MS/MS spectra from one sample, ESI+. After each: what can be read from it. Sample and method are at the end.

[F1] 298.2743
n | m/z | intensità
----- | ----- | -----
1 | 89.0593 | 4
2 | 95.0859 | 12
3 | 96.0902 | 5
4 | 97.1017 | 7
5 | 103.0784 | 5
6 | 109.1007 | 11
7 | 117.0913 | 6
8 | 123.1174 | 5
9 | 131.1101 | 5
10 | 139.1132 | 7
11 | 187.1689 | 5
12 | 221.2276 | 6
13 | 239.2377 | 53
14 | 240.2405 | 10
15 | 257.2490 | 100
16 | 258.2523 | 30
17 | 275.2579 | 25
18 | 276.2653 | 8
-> The ion is C18H36NO2+. Estimated probability 0.95. Retention time: 469 s.
Annotated peaks: 257.2490 = C16H33O2+ loss of C2H3N | 239.2377 = C16H31O+ loss of C2H5NO | 221.2276 = C16H29+ loss of C2H7NO2 | 187.1689 = C11H23O2+ | 139.1132 = C9H15O+ | 123.1174 = C9H15+ | 117.0913 = C6H13O2+ | 109.1007 = C8H13+ | 97.1017 = C7H13+ | 95.0859 = C7H11+

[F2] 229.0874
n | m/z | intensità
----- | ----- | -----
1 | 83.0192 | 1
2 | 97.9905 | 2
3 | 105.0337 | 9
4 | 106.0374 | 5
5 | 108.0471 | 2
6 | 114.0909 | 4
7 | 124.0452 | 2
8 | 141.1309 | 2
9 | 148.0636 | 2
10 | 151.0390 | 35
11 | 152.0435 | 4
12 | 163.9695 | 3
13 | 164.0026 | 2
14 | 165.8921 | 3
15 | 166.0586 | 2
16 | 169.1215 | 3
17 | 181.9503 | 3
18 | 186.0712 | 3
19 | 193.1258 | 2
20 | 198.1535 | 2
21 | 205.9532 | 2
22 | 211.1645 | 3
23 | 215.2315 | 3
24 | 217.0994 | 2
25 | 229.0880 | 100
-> C14H13O3+; most likely C14H12O3 as [M+H]+. No structure assigned. Estimated probability 0.90. Retention time: 396 s.
Annotated peaks: 229.0880 = C14H13O3+ (precursor) | 151.0390 = C8H7O3+ loss of C6H6 | 105.0337 = C7H5O+
Possible structures for C14H12O3 [M+H]+ (probability): oxybenzone, COc1ccc(C(=O)c2ccccc2)c(O)c1, p=0.32 | (2-hydroxy-5-methoxyphenyl)-phenylmethanone, COc1ccc(O)c(C(=O)c2ccccc2)c1, p=0.06 | other, p=0.62

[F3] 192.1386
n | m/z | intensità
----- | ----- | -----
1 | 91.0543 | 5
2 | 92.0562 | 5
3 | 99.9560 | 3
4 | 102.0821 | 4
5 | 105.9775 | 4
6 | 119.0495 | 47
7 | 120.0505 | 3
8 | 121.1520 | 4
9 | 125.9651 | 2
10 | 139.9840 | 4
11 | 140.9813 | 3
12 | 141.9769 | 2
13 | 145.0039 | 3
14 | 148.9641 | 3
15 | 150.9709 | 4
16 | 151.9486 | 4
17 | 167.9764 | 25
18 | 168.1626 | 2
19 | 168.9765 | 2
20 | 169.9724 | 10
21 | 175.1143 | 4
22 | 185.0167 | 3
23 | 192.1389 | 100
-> The ion is C12H18NO+. Estimated probability 0.99. Retention time: 48 s.
Annotated peaks: 192.1389 = C12H18NO+ (precursor) | 119.0495 = C8H7O+ loss of C4H11N | 91.0543 = C7H7+

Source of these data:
Instrument: maXis
Run type: blank
Method: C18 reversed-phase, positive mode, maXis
Title: Skin of the Hadza - C18-LC-MS/MS Positive Polarity
Accession: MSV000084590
